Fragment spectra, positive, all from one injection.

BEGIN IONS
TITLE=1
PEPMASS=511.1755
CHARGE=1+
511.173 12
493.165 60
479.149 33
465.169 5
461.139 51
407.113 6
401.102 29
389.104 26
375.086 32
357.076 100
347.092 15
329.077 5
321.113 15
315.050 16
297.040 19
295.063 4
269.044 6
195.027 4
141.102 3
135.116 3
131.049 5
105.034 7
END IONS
Ion C31H27O7+, likely [M+H]+ of C31H26O7; structure open. (p = 0.93). Retention 319 s.
Assigned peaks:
105.034 C7H5O+
131.049 C9H7O+
269.044 C15H9O5+
297.040 C16H9O6+
315.050 C16H11O7+
321.113 C20H17O4+
347.092 C21H15O5+
357.076 C22H13O5+
375.086 C22H15O6+
389.104 C23H17O6+
401.102 C24H17O6+
407.113 C23H19O7+
461.139 C30H21O5+
465.169 C30H25O5+
479.149 C30H23O6+
493.165 C31H25O6+
511.173 C31H27O7+ (precursor)

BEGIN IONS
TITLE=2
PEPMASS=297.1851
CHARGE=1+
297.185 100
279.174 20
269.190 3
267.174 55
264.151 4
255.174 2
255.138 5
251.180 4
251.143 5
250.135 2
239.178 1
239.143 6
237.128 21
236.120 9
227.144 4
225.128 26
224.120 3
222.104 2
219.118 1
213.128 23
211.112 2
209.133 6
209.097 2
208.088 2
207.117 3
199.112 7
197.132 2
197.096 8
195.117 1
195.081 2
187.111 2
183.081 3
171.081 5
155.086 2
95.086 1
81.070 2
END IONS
Composition C20H25O2+; not identified further. (p = 1.00). Retention 318 s.
Assigned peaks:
171.081 C12H11O+
183.081 C13H11O+
197.096 C14H13O+
199.112 C14H15O+
207.117 C16H15+
209.133 C16H17+
213.128 C15H17O+
225.128 C16H17O+
227.144 C16H19O+
236.120 C17H16O+•
237.128 C17H17O+
239.143 C17H19O+
251.143 C18H19O+
251.180 C19H23+
255.138 C17H19O2+
267.174 C19H23O+
269.190 C19H25O+
279.174 C20H23O+
297.185 C20H25O2+ (precursor)

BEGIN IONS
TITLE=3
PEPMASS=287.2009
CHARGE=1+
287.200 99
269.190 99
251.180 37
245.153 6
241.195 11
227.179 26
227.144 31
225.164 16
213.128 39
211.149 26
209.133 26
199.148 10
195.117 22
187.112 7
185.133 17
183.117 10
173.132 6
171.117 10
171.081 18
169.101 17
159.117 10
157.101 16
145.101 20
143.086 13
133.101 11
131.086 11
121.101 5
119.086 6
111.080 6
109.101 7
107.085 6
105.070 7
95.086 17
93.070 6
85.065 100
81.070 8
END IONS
Ion C19H27O2+, likely [M+H]+ of C19H26O2; structure open. (p = 0.85). Retention 309 s.
Chance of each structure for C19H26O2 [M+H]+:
19-Nor-4-hydroxyabieta-8,11,13-trien-7-one, CC(C)c1ccc2c(c1)C(=O)CC1C(C)(O)CCCC21C 0.15
something else 0.85
Assigned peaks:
81.070 C6H9+
85.065 C5H9O+
93.070 C7H9+
95.086 C7H11+
105.070 C8H9+
107.085 C8H11+
109.101 C8H13+
111.080 C7H11O+
119.086 C9H11+
121.101 C9H13+
131.086 C10H11+
133.101 C10H13+
143.086 C11H11+
145.101 C11H13+
157.101 C12H13+
159.117 C12H15+
169.101 C13H13+
171.081 C12H11O+
171.117 C13H15+
173.132 C13H17+
183.117 C14H15+
185.133 C14H17+
187.112 C13H15O+
199.148 C15H19+
209.133 C16H17+
211.149 C16H19+
213.128 C15H17O+
225.164 C17H21+
227.144 C16H19O+
227.179 C17H23+
241.195 C18H25+
245.153 C16H21O2+
251.180 C19H23+
269.190 C19H25O+
287.200 C19H27O2+ (precursor)

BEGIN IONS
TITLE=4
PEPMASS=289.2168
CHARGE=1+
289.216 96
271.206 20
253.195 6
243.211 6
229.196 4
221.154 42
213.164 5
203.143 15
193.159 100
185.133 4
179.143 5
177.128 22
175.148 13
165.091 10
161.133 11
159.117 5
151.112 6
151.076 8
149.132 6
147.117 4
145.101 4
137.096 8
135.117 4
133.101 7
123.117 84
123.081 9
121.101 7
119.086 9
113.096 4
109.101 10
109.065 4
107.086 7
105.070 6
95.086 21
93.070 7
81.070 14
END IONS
Composition C19H29O2+; not identified further. (p = 1.00). Retention 318 s.
Assigned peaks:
81.070 C6H9+
93.070 C7H9+
95.086 C7H11+
105.070 C8H9+
107.086 C8H11+
109.101 C8H13+
113.096 C7H13O+
119.086 C9H11+
121.101 C9H13+
123.081 C8H11O+
123.117 C9H15+
133.101 C10H13+
137.096 C9H13O+
147.117 C11H15+
149.132 C11H17+
151.076 C9H11O2+
151.112 C10H15O+
159.117 C12H15+
161.133 C12H17+
165.091 C10H13O2+
175.148 C13H19+
177.128 C12H17O+
179.143 C12H19O+
193.159 C13H21O+
203.143 C14H19O+
213.164 C16H21+
221.154 C14H21O2+
229.196 C17H25+
243.211 C18H27+
253.195 C19H25+
271.206 C19H27O+
289.216 C19H29O2+ (precursor)

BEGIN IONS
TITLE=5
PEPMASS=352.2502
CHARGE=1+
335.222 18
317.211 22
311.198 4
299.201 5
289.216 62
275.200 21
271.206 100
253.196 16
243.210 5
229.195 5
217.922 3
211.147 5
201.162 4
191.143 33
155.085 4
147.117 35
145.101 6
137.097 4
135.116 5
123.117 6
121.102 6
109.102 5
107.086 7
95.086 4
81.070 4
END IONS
Ion C20H34NO4+, likely [M+NH4]+ of C20H30O4; structure open. (p = 0.92). Retention 304 s.
Assigned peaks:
81.070 C6H9+
95.086 C7H11+
107.086 C8H11+
109.102 C8H13+
121.102 C9H13+
123.117 C9H15+
135.116 C10H15+
145.101 C11H13+
147.117 C11H15+
155.085 C12H11+
191.143 C13H19O+
229.195 C17H25+
243.210 C18H27+
253.196 C19H25+
271.206 C19H27O+
275.200 C18H27O2+
289.216 C19H29O2+
299.201 C20H27O2+
317.211 C20H29O3+
335.222 C20H31O4+

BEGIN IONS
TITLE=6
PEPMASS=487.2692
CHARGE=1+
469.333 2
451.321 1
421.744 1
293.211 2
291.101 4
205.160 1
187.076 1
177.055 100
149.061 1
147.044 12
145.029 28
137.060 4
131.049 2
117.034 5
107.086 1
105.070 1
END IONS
Composition C28H39O7+; not identified further. (p = 0.97). Retention 308 s.
Assigned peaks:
117.034 C8H5O+
137.060 C8H9O2+
145.029 C9H5O2+
147.044 C9H7O2+
177.055 C10H9O3+

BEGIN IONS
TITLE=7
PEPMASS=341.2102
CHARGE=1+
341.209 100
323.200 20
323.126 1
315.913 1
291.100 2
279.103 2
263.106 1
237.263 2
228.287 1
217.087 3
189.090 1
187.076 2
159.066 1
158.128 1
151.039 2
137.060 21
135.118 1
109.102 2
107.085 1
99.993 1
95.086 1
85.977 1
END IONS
Composition C20H30NaO3+; not identified further. Another ion of the same compound would help confirm this. (p = 0.97). Retention 311 s.
Assigned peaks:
95.086 C7H11+
107.085 C8H11+
109.102 C8H13+
135.118 C10H15+
137.060 C8H9O2+
151.039 C8H7O3+
187.076 C12H11O2+
189.090 C12H13O2+
323.200 C20H28NaO2+
341.209 C20H30NaO3+ (precursor)

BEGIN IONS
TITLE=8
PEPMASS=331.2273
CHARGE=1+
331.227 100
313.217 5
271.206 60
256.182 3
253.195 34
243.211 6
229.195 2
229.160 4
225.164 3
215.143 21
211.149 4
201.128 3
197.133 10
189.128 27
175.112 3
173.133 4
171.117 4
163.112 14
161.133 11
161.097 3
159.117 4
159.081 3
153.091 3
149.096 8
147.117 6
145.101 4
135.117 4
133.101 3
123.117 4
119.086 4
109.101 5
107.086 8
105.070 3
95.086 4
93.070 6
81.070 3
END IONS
Composition C21H31O3+; not identified further. Likely class: Prenol lipids. (p = 1.00). Retention 322 s.
Assigned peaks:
81.070 C6H9+
93.070 C7H9+
95.086 C7H11+
105.070 C8H9+
107.086 C8H11+
109.101 C8H13+
119.086 C9H11+
123.117 C9H15+
133.101 C10H13+
135.117 C10H15+
145.101 C11H13+
147.117 C11H15+
149.096 C10H13O+
153.091 C9H13O2+
159.081 C11H11O+
159.117 C12H15+
161.097 C11H13O+
161.133 C12H17+
163.112 C11H15O+
171.117 C13H15+
173.133 C13H17+
175.112 C12H15O+
189.128 C13H17O+
197.133 C15H17+
201.128 C14H17O+
211.149 C16H19+
215.143 C15H19O+
225.164 C17H21+
229.160 C16H21O+
229.195 C17H25+
243.211 C18H27+
253.195 C19H25+
271.206 C19H27O+
313.217 C21H29O2+
331.227 C21H31O3+ (precursor)

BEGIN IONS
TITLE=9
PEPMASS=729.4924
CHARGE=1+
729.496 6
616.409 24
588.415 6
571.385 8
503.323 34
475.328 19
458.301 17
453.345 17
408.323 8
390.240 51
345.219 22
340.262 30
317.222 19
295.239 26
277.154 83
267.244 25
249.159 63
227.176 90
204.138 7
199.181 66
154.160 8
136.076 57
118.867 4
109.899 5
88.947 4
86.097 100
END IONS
Ion C39H65N6O7+, likely [M+H]+ of C39H64N6O7; structure open. Likely class: Carboxylic acids and derivatives. (p = 0.98). Retention 305 s.
Assigned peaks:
86.097 C5H12N+
136.076 C8H10NO+
199.181 C11H23N2O+
204.138 C13H18NO+
227.176 C12H23N2O2+
249.159 C14H21N2O2+
267.244 C16H31N2O+
277.154 C15H21N2O3+
295.239 C17H31N2O2+
317.222 C19H29N2O2+
345.219 C23H27N3+•
390.240 C21H32N3O4+
408.323 C23H42N3O3+
453.345 C24H45N4O4+
458.301 C26H40N3O4+
475.328 C26H43N4O4+
503.323 C27H43N4O5+
571.385 C32H51N4O5+
588.415 C37H54N3O3+
729.496 C39H65N6O7+ (precursor)

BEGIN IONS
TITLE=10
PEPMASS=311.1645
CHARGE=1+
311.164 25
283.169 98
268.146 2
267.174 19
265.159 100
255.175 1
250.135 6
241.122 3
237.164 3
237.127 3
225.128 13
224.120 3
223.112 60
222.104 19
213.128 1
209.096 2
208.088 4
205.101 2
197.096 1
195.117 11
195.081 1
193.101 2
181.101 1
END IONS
Composition C20H23O3+; not identified further. (p = 0.97). Retention 311 s.
Assigned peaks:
195.117 C15H15+
222.104 C16H14O+•
223.112 C16H15O+
225.128 C16H17O+
265.159 C19H21O+
267.174 C19H23O+
283.169 C19H23O2+
311.164 C20H23O3+ (precursor)

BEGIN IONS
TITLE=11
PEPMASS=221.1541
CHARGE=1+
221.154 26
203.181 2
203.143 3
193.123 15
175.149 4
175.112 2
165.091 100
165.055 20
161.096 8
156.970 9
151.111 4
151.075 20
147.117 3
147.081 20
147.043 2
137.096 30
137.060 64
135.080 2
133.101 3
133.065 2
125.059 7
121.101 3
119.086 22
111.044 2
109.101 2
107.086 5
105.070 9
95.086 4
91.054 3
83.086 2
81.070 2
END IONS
Composition C14H21O2+; not identified further. (p = 1.00). Retention 308 s.
Assigned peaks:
95.086 C7H11+
105.070 C8H9+
107.086 C8H11+
119.086 C9H11+
125.059 C7H9O2+
137.060 C8H9O2+
137.096 C9H13O+
147.081 C10H11O+
151.075 C9H11O2+
161.096 C11H13O+
165.091 C10H13O2+
175.149 C13H19+
193.123 C12H17O2+
221.154 C14H21O2+ (precursor)

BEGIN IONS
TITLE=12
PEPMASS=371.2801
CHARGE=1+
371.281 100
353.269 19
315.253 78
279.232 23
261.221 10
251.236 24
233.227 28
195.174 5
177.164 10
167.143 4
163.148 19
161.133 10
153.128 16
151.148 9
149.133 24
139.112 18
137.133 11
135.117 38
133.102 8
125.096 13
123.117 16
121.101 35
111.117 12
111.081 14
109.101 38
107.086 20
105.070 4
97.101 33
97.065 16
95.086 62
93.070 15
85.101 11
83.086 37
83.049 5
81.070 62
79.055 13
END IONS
Tentative composition C21H39O5+. Another ion of the same compound would help confirm this. (p = 0.89). Retention 307 s.
Assigned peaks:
79.055 C6H7+
81.070 C6H9+
83.049 C5H7O+
83.086 C6H11+
85.101 C6H13+
93.070 C7H9+
95.086 C7H11+
97.065 C6H9O+
97.101 C7H13+
105.070 C8H9+
107.086 C8H11+
109.101 C8H13+
111.081 C7H11O+
111.117 C8H15+
121.101 C9H13+
123.117 C9H15+
125.096 C8H13O+
133.102 C10H13+
135.117 C10H15+
137.133 C10H17+
139.112 C9H15O+
149.133 C11H17+
151.148 C11H19+
153.128 C10H17O+
161.133 C12H17+
163.148 C12H19+
167.143 C11H19O+
177.164 C13H21+
195.174 C13H23O+
233.227 C17H29+
251.236 C17H31O+
261.221 C18H29O+
279.232 C18H31O2+
315.253 C18H35O4+
353.269 C21H37O4+
371.281 C21H39O5+ (precursor)

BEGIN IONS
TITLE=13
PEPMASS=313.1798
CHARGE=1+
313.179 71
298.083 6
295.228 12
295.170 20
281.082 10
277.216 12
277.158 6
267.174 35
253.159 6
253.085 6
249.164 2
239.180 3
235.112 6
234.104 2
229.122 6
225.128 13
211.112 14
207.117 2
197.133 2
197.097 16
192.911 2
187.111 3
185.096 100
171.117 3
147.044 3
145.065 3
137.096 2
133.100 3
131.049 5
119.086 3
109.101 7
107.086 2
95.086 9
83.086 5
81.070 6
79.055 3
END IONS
Composition C20H25O3+; not identified further. (p = 1.00). Retention 302 s.
Assigned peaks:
81.070 C6H9+
83.086 C6H11+
95.086 C7H11+
109.101 C8H13+
131.049 C9H7O+
185.096 C13H13O+
197.097 C14H13O+
211.112 C15H15O+
225.128 C16H17O+
229.122 C15H17O2+
235.112 C17H15O+
253.159 C18H21O+
267.174 C19H23O+
277.158 C20H21O+
295.170 C20H23O2+
313.179 C20H25O3+ (precursor)

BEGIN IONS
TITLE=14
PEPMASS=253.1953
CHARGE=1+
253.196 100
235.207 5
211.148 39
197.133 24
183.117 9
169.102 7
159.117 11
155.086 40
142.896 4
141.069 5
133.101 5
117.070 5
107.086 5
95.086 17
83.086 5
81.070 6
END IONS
Composition C19H25+; not identified further. (p = 1.00) May be an in-source fragment of scan 8. Retention 319 s.
Assigned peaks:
81.070 C6H9+
83.086 C6H11+
95.086 C7H11+
107.086 C8H11+
117.070 C9H9+
133.101 C10H13+
141.069 C11H9+
155.086 C12H11+
159.117 C12H15+
169.102 C13H13+
183.117 C14H15+
197.133 C15H17+
211.148 C16H19+
253.196 C19H25+ (precursor)

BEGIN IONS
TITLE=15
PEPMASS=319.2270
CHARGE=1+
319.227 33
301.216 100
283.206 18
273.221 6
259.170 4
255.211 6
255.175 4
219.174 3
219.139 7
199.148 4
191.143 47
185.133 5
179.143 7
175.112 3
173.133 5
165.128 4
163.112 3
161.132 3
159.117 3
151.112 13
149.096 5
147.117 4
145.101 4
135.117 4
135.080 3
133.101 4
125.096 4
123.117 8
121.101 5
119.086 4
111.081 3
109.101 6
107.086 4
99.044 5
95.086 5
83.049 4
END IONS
Composition C20H31O3+; not identified further. (p = 1.00). Retention 310 s.
Assigned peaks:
83.049 C5H7O+
95.086 C7H11+
99.044 C5H7O2+
107.086 C8H11+
109.101 C8H13+
119.086 C9H11+
121.101 C9H13+
123.117 C9H15+
133.101 C10H13+
135.117 C10H15+
145.101 C11H13+
147.117 C11H15+
149.096 C10H13O+
151.112 C10H15O+
173.133 C13H17+
179.143 C12H19O+
185.133 C14H17+
191.143 C13H19O+
199.148 C15H19+
219.139 C14H19O2+
255.211 C19H27+
273.221 C19H29O+
283.206 C20H27O+
301.216 C20H29O2+
319.227 C20H31O3+ (precursor)

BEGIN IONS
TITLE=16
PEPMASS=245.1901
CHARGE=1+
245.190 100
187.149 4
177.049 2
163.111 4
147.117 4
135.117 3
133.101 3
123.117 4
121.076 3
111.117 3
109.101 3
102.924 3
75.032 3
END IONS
Composition C17H25O+; not identified further. (p = 0.93). Retention 320 s.
Chance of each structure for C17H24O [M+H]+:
CC(C=O)=CC=CC=CC=CC=CC(C)C(C)C 0.09
CC(C=CC1=CC(C)CCC1(C)C)=CC=CC=O 0.07
something else 0.84
Assigned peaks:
109.101 C8H13+
111.117 C8H15+
123.117 C9H15+
133.101 C10H13+
135.117 C10H15+
147.117 C11H15+
163.111 C11H15O+
187.149 C14H19+
245.190 C17H25O+ (precursor)

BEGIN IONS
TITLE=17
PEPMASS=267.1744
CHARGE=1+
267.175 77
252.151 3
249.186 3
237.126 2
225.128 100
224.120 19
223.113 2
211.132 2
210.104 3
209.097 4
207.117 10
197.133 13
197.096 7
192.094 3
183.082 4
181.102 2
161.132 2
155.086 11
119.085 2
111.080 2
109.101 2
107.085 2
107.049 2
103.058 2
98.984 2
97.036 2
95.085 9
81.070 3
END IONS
Composition C19H23O+; not identified further. (p = 1.00). Retention 299 s.
Assigned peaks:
95.085 C7H11+
155.086 C12H11+
197.096 C14H13O+
197.133 C15H17+
207.117 C16H15+
209.097 C15H13O+
224.120 C16H16O+•
225.128 C16H17O+
267.175 C19H23O+ (precursor)

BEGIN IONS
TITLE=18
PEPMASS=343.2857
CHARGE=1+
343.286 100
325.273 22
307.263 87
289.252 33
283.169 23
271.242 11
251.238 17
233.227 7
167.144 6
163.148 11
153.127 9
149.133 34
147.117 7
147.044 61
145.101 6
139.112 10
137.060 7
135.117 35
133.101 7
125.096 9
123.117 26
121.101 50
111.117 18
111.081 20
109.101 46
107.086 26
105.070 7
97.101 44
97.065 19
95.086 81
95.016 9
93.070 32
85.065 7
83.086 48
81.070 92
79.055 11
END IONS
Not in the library, but it fragments like Lactobacillic acid (CCCCCCC1CC1CCCCCCCCCC(=O)O) offset by +46.0055 = +CH2O2. Formula C20H38O4, [M+H]+. The scaffold is a hypothesis. Retention 302 s.
Assigned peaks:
79.055 C6H7+
81.070 C6H9+
83.086 C6H11+
85.065 C5H9O+
93.070 C7H9+
95.086 C7H11+
97.065 C6H9O+
97.101 C7H13+
107.086 C8H11+
109.101 C8H13+
111.081 C7H11O+
111.117 C8H15+
121.101 C9H13+
123.117 C9H15+
125.096 C8H13O+
135.117 C10H15+
139.112 C9H15O+
149.133 C11H17+
153.127 C10H17O+
163.148 C12H19+
167.144 C11H19O+
307.263 C20H35O2+
325.273 C20H37O3+
343.286 C20H39O4+ (precursor)

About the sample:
Organism: Cucumis melo
Instrument: Q Exactive
Material: root
Treatment: Bacillus FZB42
Dataset: bacterized plants
